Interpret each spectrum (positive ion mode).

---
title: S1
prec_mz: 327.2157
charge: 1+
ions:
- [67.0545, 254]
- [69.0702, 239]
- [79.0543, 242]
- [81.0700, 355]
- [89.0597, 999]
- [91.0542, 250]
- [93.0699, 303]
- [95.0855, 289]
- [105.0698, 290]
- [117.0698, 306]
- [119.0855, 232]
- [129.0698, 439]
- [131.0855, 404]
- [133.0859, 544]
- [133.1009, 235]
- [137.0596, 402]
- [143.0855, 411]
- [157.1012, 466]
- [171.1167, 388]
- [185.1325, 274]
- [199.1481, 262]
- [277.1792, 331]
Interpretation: Composition C18H31O5+; not identified further. Another ion of the same compound would help confirm this. Observed at 4.1 min.
Fragment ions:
  67.0545 = C5H7+
  69.0702 = C5H9+
  79.0543 = C6H7+
  81.0700 = C6H9+
  91.0542 = C7H7+
  93.0699 = C7H9+
  95.0855 = C7H11+
  105.0698 = C8H9+
  117.0698 = C9H9+
  119.0855 = C9H11+
  129.0698 = C10H9+ (loss of C8H22O5)
  131.0855 = C10H11+ (loss of C8H20O5)
  133.1009 = C10H13+ (loss of C8H18O5)
  137.0596 = C8H9O2+ (loss of C10H22O3)
  143.0855 = C11H11+ (loss of C7H20O5)
  157.1012 = C12H13+ (loss of C6H18O5)
  171.1167 = C13H15+ (loss of C5H16O5)
  199.1481 = C15H19+ (loss of C3H12O5)
  277.1792 = C17H25O3+ (loss of CH6O2)

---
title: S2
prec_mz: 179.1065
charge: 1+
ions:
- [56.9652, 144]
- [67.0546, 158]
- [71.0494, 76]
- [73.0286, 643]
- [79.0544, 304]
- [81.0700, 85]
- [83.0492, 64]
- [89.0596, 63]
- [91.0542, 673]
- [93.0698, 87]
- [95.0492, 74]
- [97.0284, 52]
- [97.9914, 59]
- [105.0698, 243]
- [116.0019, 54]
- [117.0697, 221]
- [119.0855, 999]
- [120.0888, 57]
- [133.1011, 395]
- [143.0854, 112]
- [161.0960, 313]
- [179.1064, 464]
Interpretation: Composition C11H15O2+; not identified further. Observed at 4.0 min.
Fragment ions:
  67.0546 = C5H7+ (loss of C6H8O2)
  71.0494 = C4H7O+ (loss of C7H8O)
  73.0286 = C3H5O2+ (loss of C8H10)
  79.0544 = C6H7+ (loss of C5H8O2)
  81.0700 = C6H9+ (loss of C5H6O2)
  83.0492 = C5H7O+ (loss of C6H8O)
  91.0542 = C7H7+ (loss of C4H8O2)
  93.0698 = C7H9+ (loss of C4H6O2)
  95.0492 = C6H7O+ (loss of C5H8O)
  97.0284 = C5H5O2+ (loss of C6H10)
  105.0698 = C8H9+ (loss of C3H6O2)
  117.0697 = C9H9+ (loss of C2H6O2)
  119.0855 = C9H11+ (loss of C2H4O2)
  133.1011 = C10H13+ (loss of CH2O2)
  143.0854 = C11H11+ (loss of 2 H2O)
  161.0960 = C11H13O+ (loss of H2O)
  179.1064 = precursor

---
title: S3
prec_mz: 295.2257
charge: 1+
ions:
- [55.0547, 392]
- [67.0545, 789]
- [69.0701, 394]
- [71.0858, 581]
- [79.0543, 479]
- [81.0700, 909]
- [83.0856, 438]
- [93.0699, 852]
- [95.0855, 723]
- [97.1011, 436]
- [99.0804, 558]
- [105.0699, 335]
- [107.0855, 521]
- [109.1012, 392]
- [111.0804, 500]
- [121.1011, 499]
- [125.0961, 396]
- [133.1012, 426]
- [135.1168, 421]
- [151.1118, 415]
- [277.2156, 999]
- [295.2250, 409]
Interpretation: Composition C18H31O3+; not identified further. Observed at 3.9 min.
Fragment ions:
  55.0547 = C4H7+
  67.0545 = C5H7+
  69.0701 = C5H9+
  71.0858 = C5H11+
  79.0543 = C6H7+
  81.0700 = C6H9+
  83.0856 = C6H11+
  93.0699 = C7H9+
  95.0855 = C7H11+
  97.1011 = C7H13+ (loss of C11H18O3)
  99.0804 = C6H11O+ (loss of C12H20O2)
  105.0699 = C8H9+ (loss of C10H22O3)
  107.0855 = C8H11+ (loss of C10H20O3)
  109.1012 = C8H13+ (loss of C10H18O3)
  111.0804 = C7H11O+ (loss of C11H20O2)
  121.1011 = C9H13+ (loss of C9H18O3)
  125.0961 = C8H13O+ (loss of C10H18O2)
  133.1012 = C10H13+ (loss of C8H18O3)
  135.1168 = C10H15+ (loss of C8H16O3)
  151.1118 = C10H15O+ (loss of C8H16O2)
  277.2156 = C18H29O2+ (loss of H2O)
  295.2250 = precursor

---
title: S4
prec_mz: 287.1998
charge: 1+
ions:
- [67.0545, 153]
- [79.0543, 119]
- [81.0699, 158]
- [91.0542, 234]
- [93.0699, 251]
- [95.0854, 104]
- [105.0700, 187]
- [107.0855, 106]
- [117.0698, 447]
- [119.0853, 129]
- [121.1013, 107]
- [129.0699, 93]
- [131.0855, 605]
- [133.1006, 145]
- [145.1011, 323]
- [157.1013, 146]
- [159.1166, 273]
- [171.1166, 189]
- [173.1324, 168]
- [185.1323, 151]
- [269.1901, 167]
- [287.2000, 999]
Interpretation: Composition C19H27O2+; not identified further. Observed at 4.2 min.
Fragment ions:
  67.0545 = C5H7+
  79.0543 = C6H7+
  81.0699 = C6H9+
  91.0542 = C7H7+ (loss of C12H20O2)
  93.0699 = C7H9+ (loss of C12H18O2)
  95.0854 = C7H11+ (loss of C12H16O2)
  105.0700 = C8H9+ (loss of C11H18O2)
  107.0855 = C8H11+ (loss of C11H16O2)
  117.0698 = C9H9+ (loss of C10H18O2)
  119.0853 = C9H11+ (loss of C10H16O2)
  121.1013 = C9H13+ (loss of C10H14O2)
  129.0699 = C10H9+ (loss of C9H18O2)
  131.0855 = C10H11+ (loss of C9H16O2)
  133.1006 = C10H13+ (loss of C9H14O2)
  145.1011 = C11H13+ (loss of C8H14O2)
  157.1013 = C12H13+ (loss of C7H14O2)
  159.1166 = C12H15+ (loss of C7H12O2)
  171.1166 = C13H15+ (loss of C6H12O2)
  173.1324 = C13H17+ (loss of C6H10O2)
  185.1323 = C14H17+ (loss of C5H10O2)
  269.1901 = C19H25O+ (loss of H2O)
  287.2000 = precursor

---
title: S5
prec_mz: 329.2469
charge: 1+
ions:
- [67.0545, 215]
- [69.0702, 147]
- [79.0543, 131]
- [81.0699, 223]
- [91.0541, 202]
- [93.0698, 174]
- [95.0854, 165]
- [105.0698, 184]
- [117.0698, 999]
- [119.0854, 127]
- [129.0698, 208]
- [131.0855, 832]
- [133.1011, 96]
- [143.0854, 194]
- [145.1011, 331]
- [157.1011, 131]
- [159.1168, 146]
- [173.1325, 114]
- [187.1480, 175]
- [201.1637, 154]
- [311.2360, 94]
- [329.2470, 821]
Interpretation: Composition C22H33O2+; not identified further. Observed at 4.0 min.
Fragment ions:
  67.0545 = C5H7+
  69.0702 = C5H9+
  79.0543 = C6H7+
  81.0699 = C6H9+
  91.0541 = C7H7+
  93.0698 = C7H9+
  95.0854 = C7H11+
  105.0698 = C8H9+
  117.0698 = C9H9+
  119.0854 = C9H11+
  129.0698 = C10H9+
  131.0855 = C10H11+ (loss of C12H22O2)
  133.1011 = C10H13+ (loss of C12H20O2)
  143.0854 = C11H11+ (loss of C11H22O2)
  145.1011 = C11H13+ (loss of C11H20O2)
  157.1011 = C12H13+ (loss of C10H20O2)
  159.1168 = C12H15+ (loss of C10H18O2)
  173.1325 = C13H17+ (loss of C9H16O2)
  187.1480 = C14H19+ (loss of C8H14O2)
  201.1637 = C15H21+ (loss of C7H12O2)
  311.2360 = C22H31O+ (loss of H2O)
  329.2470 = precursor

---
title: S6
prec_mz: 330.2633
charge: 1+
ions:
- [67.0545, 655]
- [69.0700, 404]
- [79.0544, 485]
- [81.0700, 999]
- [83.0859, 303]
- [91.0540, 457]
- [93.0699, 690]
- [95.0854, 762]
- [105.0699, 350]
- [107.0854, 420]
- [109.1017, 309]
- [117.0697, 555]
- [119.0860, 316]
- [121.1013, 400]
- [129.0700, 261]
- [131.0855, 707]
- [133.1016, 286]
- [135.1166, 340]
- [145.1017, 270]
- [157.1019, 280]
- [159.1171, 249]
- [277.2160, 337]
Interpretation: C18H36NO4+; most likely C18H35NO4 as [M+H]+. No structure assigned. Class: Carboxylic acids and derivatives. Observed at 3.9 min.
Fragment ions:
  67.0545 = C5H7+
  69.0700 = C5H9+
  79.0544 = C6H7+
  81.0700 = C6H9+
  83.0859 = C6H11+
  91.0540 = C7H7+
  93.0699 = C7H9+
  95.0854 = C7H11+
  105.0699 = C8H9+
  107.0854 = C8H11+
  109.1017 = C8H13+
  117.0697 = C9H9+
  119.0860 = C9H11+
  121.1013 = C9H13+
  129.0700 = C10H9+
  131.0855 = C10H11+ (loss of C8H25NO4)
  133.1016 = C10H13+ (loss of C8H23NO4)
  135.1166 = C10H15+ (loss of C8H21NO4)
  145.1017 = C11H13+ (loss of C7H23NO4)
  157.1019 = C12H13+ (loss of C6H23NO4)
  159.1171 = C12H15+ (loss of C6H21NO4)
  277.2160 = C18H29O2+ (loss of 2 H2O + NH3)

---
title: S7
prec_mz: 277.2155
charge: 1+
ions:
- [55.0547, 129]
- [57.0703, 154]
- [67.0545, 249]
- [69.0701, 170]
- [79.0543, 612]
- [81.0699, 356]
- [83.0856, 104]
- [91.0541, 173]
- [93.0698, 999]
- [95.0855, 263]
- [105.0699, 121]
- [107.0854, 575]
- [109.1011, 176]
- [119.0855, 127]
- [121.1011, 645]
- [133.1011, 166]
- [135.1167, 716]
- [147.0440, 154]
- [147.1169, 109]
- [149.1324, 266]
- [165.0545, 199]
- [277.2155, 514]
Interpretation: Composition C18H29O2+; not identified further. Observed at 4.2 min.
Fragment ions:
  55.0547 = C4H7+
  57.0703 = C4H9+
  67.0545 = C5H7+
  69.0701 = C5H9+
  79.0543 = C6H7+ (loss of C12H22O2)
  81.0699 = C6H9+ (loss of C12H20O2)
  83.0856 = C6H11+ (loss of C12H18O2)
  91.0541 = C7H7+ (loss of C11H22O2)
  93.0698 = C7H9+ (loss of C11H20O2)
  95.0855 = C7H11+ (loss of C11H18O2)
  105.0699 = C8H9+ (loss of C10H20O2)
  107.0854 = C8H11+ (loss of C10H18O2)
  109.1011 = C8H13+ (loss of C10H16O2)
  119.0855 = C9H11+ (loss of C9H18O2)
  121.1011 = C9H13+ (loss of C9H16O2)
  133.1011 = C10H13+ (loss of C8H16O2)
  135.1167 = C10H15+ (loss of C8H14O2)
  147.1169 = C11H15+ (loss of C7H14O2)
  149.1324 = C11H17+ (loss of C7H12O2)
  277.2155 = precursor

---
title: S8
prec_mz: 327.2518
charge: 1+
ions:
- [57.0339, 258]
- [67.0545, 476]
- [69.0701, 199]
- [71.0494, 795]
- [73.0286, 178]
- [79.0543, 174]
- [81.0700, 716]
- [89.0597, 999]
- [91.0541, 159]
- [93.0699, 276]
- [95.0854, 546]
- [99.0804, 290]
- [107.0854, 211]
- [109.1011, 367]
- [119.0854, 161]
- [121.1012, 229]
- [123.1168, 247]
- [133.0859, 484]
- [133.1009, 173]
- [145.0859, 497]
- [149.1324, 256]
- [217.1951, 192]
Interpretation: C19H35O4+; most likely C19H34O4 as [M+H]+. No structure assigned. Observed at 3.9 min.
Fragment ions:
  57.0339 = C3H5O+
  67.0545 = C5H7+
  69.0701 = C5H9+
  71.0494 = C4H7O+
  73.0286 = C3H5O2+
  79.0543 = C6H7+
  81.0700 = C6H9+
  91.0541 = C7H7+
  93.0699 = C7H9+
  95.0854 = C7H11+
  99.0804 = C6H11O+
  107.0854 = C8H11+
  109.1011 = C8H13+
  119.0854 = C9H11+
  121.1012 = C9H13+
  123.1168 = C9H15+
  133.1009 = C10H13+ (loss of C9H22O4)
  145.0859 = C7H13O3+ (loss of C12H22O)
  149.1324 = C11H17+ (loss of C8H18O4)
  217.1951 = C16H25+ (loss of C3H10O4)

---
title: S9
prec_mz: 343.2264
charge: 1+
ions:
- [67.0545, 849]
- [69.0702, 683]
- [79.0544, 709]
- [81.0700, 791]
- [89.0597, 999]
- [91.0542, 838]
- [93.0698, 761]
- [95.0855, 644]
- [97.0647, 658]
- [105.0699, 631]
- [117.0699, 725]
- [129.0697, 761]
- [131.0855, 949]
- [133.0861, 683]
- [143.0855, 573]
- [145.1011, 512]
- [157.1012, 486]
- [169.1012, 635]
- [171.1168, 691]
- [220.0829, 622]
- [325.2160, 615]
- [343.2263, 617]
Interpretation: Composition C22H31O3+; not identified further. Observed at 3.9 min.
Fragment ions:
  67.0545 = C5H7+
  69.0702 = C5H9+
  79.0544 = C6H7+
  81.0700 = C6H9+
  91.0542 = C7H7+
  93.0698 = C7H9+
  95.0855 = C7H11+
  97.0647 = C6H9O+
  105.0699 = C8H9+
  117.0699 = C9H9+
  129.0697 = C10H9+
  131.0855 = C10H11+
  143.0855 = C11H11+
  145.1011 = C11H13+ (loss of C11H18O3)
  157.1012 = C12H13+ (loss of C10H18O3)
  169.1012 = C13H13+ (loss of C9H18O3)
  171.1168 = C13H15+ (loss of C9H16O3)
  325.2160 = C22H29O2+ (loss of H2O)
  343.2263 = precursor

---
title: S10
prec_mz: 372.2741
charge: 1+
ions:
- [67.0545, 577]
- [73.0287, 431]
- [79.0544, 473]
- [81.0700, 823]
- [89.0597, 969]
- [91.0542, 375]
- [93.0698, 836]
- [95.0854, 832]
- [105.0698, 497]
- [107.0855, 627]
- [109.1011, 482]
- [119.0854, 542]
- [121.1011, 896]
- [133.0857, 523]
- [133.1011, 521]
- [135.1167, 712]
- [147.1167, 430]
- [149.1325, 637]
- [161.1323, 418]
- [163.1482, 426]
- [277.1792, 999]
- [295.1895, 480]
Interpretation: Composition C20H38NO5+; not identified further. Observed at 4.0 min.
Possible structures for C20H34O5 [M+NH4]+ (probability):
  25% alprostadil, CCCCCC(O)C=CC1C(O)CC(=O)C1CCCCCCC(=O)O
  8% Prostaglandin H1, CCCCCC(O)C=CC1C2CC(OO2)C1CCCCCCC(=O)O
  67% something else
Fragment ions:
  67.0545 = C5H7+
  73.0287 = C3H5O2+
  79.0544 = C6H7+
  81.0700 = C6H9+
  91.0542 = C7H7+
  93.0698 = C7H9+
  95.0854 = C7H11+
  105.0698 = C8H9+
  107.0855 = C8H11+
  109.1011 = C8H13+
  119.0854 = C9H11+
  121.1011 = C9H13+
  133.1011 = C10H13+
  135.1167 = C10H15+
  147.1167 = C11H15+
  149.1325 = C11H17+
  161.1323 = C12H17+
  163.1482 = C12H19+
  277.1792 = C17H25O3+ (loss of C3H13NO2)
  295.1895 = C17H27O4+ (loss of C3H11NO)

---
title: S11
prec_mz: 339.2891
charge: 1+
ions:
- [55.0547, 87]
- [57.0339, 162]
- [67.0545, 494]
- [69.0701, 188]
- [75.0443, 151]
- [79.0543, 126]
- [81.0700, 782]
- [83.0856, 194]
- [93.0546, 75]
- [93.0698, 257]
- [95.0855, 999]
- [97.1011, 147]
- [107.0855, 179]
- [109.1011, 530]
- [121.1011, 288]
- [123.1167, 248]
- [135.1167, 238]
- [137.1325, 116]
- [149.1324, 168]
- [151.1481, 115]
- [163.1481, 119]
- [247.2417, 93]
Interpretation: Composition C21H39O3+; not identified further. Class: Glycerolipids. Observed at 4.2 min.
Fragment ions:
  55.0547 = C4H7+
  57.0339 = C3H5O+
  67.0545 = C5H7+
  69.0701 = C5H9+
  75.0443 = C3H7O2+
  79.0543 = C6H7+
  81.0700 = C6H9+
  83.0856 = C6H11+
  93.0546 = C3H9O3+
  93.0698 = C7H9+
  95.0855 = C7H11+
  97.1011 = C7H13+
  107.0855 = C8H11+
  109.1011 = C8H13+
  121.1011 = C9H13+
  123.1167 = C9H15+
  135.1167 = C10H15+
  137.1325 = C10H17+
  149.1324 = C11H17+ (loss of C10H22O3)
  151.1481 = C11H19+ (loss of C10H20O3)
  163.1481 = C12H19+ (loss of C9H20O3)
  247.2417 = C18H31+ (loss of C3H8O3)

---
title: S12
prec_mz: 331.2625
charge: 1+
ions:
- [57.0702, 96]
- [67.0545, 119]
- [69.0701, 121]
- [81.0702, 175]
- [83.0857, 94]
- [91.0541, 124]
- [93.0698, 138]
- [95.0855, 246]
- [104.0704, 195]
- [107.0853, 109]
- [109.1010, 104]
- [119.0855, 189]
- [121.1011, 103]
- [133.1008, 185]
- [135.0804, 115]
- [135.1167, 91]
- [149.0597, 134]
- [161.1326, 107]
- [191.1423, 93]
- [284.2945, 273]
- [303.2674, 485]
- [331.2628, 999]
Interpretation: Composition C22H35O2+; not identified further. Observed at 4.1 min.
Fragment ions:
  57.0702 = C4H9+
  67.0545 = C5H7+
  69.0701 = C5H9+
  81.0702 = C6H9+
  83.0857 = C6H11+
  91.0541 = C7H7+
  93.0698 = C7H9+
  95.0855 = C7H11+
  107.0853 = C8H11+
  109.1010 = C8H13+
  119.0855 = C9H11+
  121.1011 = C9H13+
  133.1008 = C10H13+ (loss of C12H22O2)
  135.0804 = C9H11O+ (loss of C13H24O)
  135.1167 = C10H15+ (loss of C12H20O2)
  149.0597 = C9H9O2+ (loss of C13H26)
  161.1326 = C12H17+ (loss of C10H18O2)
  191.1423 = C13H19O+ (loss of C9H16O)
  303.2674 = C21H35O+ (loss of CO)
  331.2628 = precursor

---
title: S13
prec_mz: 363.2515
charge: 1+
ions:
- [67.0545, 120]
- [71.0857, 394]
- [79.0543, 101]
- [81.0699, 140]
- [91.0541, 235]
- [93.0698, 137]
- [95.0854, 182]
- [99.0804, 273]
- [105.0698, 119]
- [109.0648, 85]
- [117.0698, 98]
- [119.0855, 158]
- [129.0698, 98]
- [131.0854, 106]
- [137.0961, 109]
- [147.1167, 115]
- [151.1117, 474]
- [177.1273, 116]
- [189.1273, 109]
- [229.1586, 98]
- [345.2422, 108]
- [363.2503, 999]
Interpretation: Unassigned. Observed at 4.1 min.

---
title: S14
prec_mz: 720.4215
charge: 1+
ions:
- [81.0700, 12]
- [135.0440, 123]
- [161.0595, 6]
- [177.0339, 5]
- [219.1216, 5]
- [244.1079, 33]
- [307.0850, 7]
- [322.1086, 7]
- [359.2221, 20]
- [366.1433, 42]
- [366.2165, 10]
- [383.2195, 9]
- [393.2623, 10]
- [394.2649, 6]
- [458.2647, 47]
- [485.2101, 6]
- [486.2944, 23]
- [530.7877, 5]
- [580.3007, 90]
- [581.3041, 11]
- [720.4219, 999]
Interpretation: Not annotated. Observed at 4.0 min.

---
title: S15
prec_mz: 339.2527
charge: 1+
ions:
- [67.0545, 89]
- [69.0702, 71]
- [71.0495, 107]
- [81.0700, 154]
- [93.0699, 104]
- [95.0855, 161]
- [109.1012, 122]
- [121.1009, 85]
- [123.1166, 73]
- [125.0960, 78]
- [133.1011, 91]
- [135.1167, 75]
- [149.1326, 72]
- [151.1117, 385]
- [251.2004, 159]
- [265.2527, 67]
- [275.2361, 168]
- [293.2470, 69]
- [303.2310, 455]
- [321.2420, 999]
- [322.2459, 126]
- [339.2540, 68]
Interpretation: C20H35O4+; most likely C20H34O4 as [M+H]+. No structure assigned. Observed at 4.0 min.
Fragment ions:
  67.0545 = C5H7+
  69.0702 = C5H9+
  71.0495 = C4H7O+
  81.0700 = C6H9+
  93.0699 = C7H9+
  95.0855 = C7H11+
  109.1012 = C8H13+
  121.1009 = C9H13+
  123.1166 = C9H15+
  125.0960 = C8H13O+
  133.1011 = C10H13+
  135.1167 = C10H15+
  149.1326 = C11H17+ (loss of C9H18O4)
  151.1117 = C10H15O+ (loss of C10H20O3)
  251.2004 = C16H27O2+ (loss of C4H8O2)
  265.2527 = C18H33O+ (loss of C2H2O3)
  275.2361 = C19H31O+ (loss of CH2O2 + H2O)
  293.2470 = C19H33O2+ (loss of CH2O2)
  303.2310 = C20H31O2+ (loss of 2 H2O)
  321.2420 = C20H33O3+ (loss of H2O)
  339.2540 = precursor

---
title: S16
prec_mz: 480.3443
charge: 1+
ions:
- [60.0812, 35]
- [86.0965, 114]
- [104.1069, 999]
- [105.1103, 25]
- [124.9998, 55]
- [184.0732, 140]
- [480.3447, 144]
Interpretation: Composition C24H51NO6P+; not identified further. Class: Glycerophospholipids. Observed at 4.1 min.
Fragment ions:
  86.0965 = C5H12N+
  104.1069 = C5H14NO+
  124.9998 = C2H6O4P+
  184.0732 = C5H15NO4P+
  480.3447 = precursor

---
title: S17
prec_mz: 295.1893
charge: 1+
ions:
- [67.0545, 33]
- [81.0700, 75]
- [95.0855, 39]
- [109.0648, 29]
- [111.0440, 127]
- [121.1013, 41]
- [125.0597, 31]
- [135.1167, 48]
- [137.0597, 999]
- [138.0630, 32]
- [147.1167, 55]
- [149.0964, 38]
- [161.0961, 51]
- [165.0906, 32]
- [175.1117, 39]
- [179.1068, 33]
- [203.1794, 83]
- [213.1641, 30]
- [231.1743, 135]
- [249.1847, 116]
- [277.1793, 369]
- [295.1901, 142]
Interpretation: Composition C17H27O4+; not identified further. Observed at 4.0 min.
Fragment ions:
  81.0700 = C6H9+
  111.0440 = C6H7O2+ (loss of C11H20O2)
  121.1013 = C9H13+ (loss of C8H14O4)
  135.1167 = C10H15+ (loss of C7H12O4)
  137.0597 = C8H9O2+ (loss of C9H18O2)
  147.1167 = C11H15+ (loss of C6H12O4)
  161.0961 = C11H13O+ (loss of C6H14O3)
  203.1794 = C15H23+ (loss of C2H4O4)
  231.1743 = C16H23O+ (loss of CH2O2 + H2O)
  249.1847 = C16H25O2+ (loss of CH2O2)
  277.1793 = C17H25O3+ (loss of H2O)
  295.1901 = precursor

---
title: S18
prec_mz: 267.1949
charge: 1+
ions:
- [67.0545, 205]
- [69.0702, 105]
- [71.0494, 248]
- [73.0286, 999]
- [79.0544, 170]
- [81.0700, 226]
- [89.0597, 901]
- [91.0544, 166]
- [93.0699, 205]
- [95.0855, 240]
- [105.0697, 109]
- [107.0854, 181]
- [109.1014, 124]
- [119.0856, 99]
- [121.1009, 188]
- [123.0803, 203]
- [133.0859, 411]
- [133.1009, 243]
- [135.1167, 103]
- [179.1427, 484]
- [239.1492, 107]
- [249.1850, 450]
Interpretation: Composition C16H27O3+; not identified further. Observed at 4.0 min.
Fragment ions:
  67.0545 = C5H7+
  69.0702 = C5H9+ (loss of C11H18O3)
  71.0494 = C4H7O+ (loss of C12H20O2)
  73.0286 = C3H5O2+ (loss of C13H22O)
  79.0544 = C6H7+ (loss of C10H20O3)
  81.0700 = C6H9+ (loss of C10H18O3)
  91.0544 = C7H7+ (loss of C9H20O3)
  93.0699 = C7H9+ (loss of C9H18O3)
  95.0855 = C7H11+ (loss of C9H16O3)
  105.0697 = C8H9+ (loss of C8H18O3)
  107.0854 = C8H11+ (loss of C8H16O3)
  109.1014 = C8H13+ (loss of C8H14O3)
  119.0856 = C9H11+ (loss of C7H16O3)
  121.1009 = C9H13+ (loss of C7H14O3)
  123.0803 = C8H11O+ (loss of C8H16O2)
  133.1009 = C10H13+ (loss of C6H14O3)
  135.1167 = C10H15+ (loss of C6H12O3)
  179.1427 = C12H19O+ (loss of C4H8O2)
  249.1850 = C16H25O2+ (loss of H2O)

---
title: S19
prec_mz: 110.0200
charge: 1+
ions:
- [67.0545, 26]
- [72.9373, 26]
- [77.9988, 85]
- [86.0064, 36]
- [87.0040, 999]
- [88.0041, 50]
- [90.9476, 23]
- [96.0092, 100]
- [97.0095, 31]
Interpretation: Unknown. Observed at 3.8 min.

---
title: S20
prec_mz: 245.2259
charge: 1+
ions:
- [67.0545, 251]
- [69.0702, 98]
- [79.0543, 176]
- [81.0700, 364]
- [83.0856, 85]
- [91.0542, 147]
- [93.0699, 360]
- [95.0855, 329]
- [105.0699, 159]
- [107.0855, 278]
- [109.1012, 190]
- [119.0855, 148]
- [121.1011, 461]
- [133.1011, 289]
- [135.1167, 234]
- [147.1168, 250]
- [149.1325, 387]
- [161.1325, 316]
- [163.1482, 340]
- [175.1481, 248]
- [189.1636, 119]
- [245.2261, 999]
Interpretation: Composition C18H29+; not identified further. Observed at 4.1 min.
Fragment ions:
  67.0545 = C5H7+ (loss of C13H22)
  69.0702 = C5H9+ (loss of C13H20)
  79.0543 = C6H7+ (loss of C12H22)
  81.0700 = C6H9+ (loss of C12H20)
  83.0856 = C6H11+ (loss of C12H18)
  91.0542 = C7H7+ (loss of C11H22)
  93.0699 = C7H9+ (loss of C11H20)
  95.0855 = C7H11+ (loss of C11H18)
  105.0699 = C8H9+ (loss of C10H20)
  107.0855 = C8H11+ (loss of C10H18)
  109.1012 = C8H13+ (loss of C10H16)
  119.0855 = C9H11+ (loss of C9H18)
  121.1011 = C9H13+ (loss of C9H16)
  133.1011 = C10H13+ (loss of C8H16)
  135.1167 = C10H15+ (loss of C8H14)
  147.1168 = C11H15+ (loss of C7H14)
  149.1325 = C11H17+ (loss of C7H12)
  161.1325 = C12H17+ (loss of C6H12)
  163.1482 = C12H19+ (loss of C6H10)
  175.1481 = C13H19+ (loss of C5H10)
  189.1636 = C14H21+ (loss of C4H8)
  245.2261 = precursor

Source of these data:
Source given for the study: environmental samples
Instrument: Q Exactive
Preparation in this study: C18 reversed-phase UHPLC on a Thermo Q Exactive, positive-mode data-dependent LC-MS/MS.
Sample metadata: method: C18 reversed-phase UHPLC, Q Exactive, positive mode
Title: EMP 500 Metabolomics
Tags: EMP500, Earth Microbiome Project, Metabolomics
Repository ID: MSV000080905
